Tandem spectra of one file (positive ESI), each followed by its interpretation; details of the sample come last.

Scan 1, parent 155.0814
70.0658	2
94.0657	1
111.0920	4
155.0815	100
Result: Ion C7H11N2O2+, likely [M+H]+ of C7H10N2O2; structure open. RT 416 s. Collision energy 35.
Annotated peaks: 70.0658: C4H8N+ (loss of C3H3NO2); 94.0657: C6H8N+ (loss of CH3NO2); 111.0920: C6H11N2+ (loss of CO2); 155.0815: precursor

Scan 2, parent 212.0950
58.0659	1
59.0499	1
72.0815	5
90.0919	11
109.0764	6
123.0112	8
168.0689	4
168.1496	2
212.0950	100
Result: Ion formula C7H18NO4S+; adduct and structure open. RT 421 s. Collision energy 35.
Annotated peaks: 58.0659: C3H8N+; 59.0499: C3H7O+; 72.0815: C4H10N+; 90.0919: C4H12NO+; 123.0112: C3H7O3S+ (loss of C4H11NO); 168.0689: C5H14NO3S+ (loss of C2H4O); 212.0950: precursor
Chance of each structure for C7H17NO4S [M+H]+: C[N+](C)(CCO)CCCS(=O)(=O)[O-]: 0.30; not listed: 0.70

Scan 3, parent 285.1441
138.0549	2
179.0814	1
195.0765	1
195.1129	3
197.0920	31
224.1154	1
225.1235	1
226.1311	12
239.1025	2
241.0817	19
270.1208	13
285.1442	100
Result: Neutral formula C13H20N2O5 ([M+H]+); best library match Palythene, SMILES CC=CNC1=C(OC)C(=NCC(=O)O)CC(O)(CO)C1. Alternative with the same formula: CCC=NC1=C(OC)C(=NCC(=O)O)CC(O)(CO)C1. Compound class: Organic acids and derivatives > Carboxylic acids and derivatives. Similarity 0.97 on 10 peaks. RT 443 s. Collision energy 35.
Annotated peaks: 138.0549: C7H8NO2+; 179.0814: C9H11N2O2+; 195.1129: C10H15N2O2+ (loss of C3H6O3); 197.0920: C9H13N2O3+ (loss of C4H8O2); 226.1311: C11H18N2O3+•; 239.1025: C11H15N2O4+ (loss of C2H6O); 241.0817: C10H13N2O5+ (loss of C3H8); 270.1208: C12H18N2O5+•; 285.1442: precursor

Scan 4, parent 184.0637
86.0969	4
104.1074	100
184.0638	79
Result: Ion formula C5H14NO4S+; adduct and structure open. Likely class: Organic sulfuric acids and derivatives. RT 443 s. Collision energy 35.
Annotated peaks: 86.0969: C5H12N+ (loss of H2O4S); 104.1074: C5H14NO+ (loss of SO3); 184.0638: precursor

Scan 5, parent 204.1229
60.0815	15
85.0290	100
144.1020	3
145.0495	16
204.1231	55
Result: Ion formula C9H18NO4+; adduct and structure open. Likely class: Carboxylic acids and derivatives. RT 469 s. Collision energy 35.
Annotated peaks: 60.0815: C3H10N+; 85.0290: C4H5O2+; 145.0495: C6H9O4+ (loss of C3H9N); 204.1231: precursor

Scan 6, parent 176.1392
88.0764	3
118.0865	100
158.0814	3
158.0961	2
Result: Ion formula C7H18N3O2+; adduct and structure open. RT 479 s. Collision energy 35.
Annotated peaks: 118.0865: C5H12NO2+ (loss of C2H6N2)

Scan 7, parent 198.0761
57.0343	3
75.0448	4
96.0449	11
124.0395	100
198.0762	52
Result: Ion formula C9H12NO4+; adduct and structure open. May be an in-source fragment. RT 484 s. Collision energy 35.
Annotated peaks: 96.0449: C5H6NO+; 124.0395: C6H6NO2+ (loss of C3H6O2); 198.0762: precursor

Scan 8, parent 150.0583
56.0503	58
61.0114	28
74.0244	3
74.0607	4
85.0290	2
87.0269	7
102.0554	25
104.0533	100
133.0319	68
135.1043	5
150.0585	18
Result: C5H11NO2S, seen as [M+H]+. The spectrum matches Methionine, CSCCC(N)C(=O)O (MSI level 2). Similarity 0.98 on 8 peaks. RT 485 s. Collision energy 35.
Annotated peaks: 56.0503: C3H6N+ (loss of C2H6O2S); 61.0114: C2H5S+ (loss of C3H7NO2); 74.0244: C2H4NO2+ (loss of C3H8S); 74.0607: C3H8NO+ (loss of C2H4OS); 87.0269: C4H7S+ (loss of CH5NO2); 102.0554: C4H8NO2+ (loss of CH4S); 104.0533: C4H10NS+ (loss of CH2O2); 133.0319: C5H9O2S+ (loss of NH3); 150.0585: precursor

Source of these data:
Mass spectrometer: Q Exactive
Study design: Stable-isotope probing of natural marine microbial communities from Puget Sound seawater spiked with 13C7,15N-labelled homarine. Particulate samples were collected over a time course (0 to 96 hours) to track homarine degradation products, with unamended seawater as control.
Method: HILIC positive mode DDA
Run type: pooled QC
Run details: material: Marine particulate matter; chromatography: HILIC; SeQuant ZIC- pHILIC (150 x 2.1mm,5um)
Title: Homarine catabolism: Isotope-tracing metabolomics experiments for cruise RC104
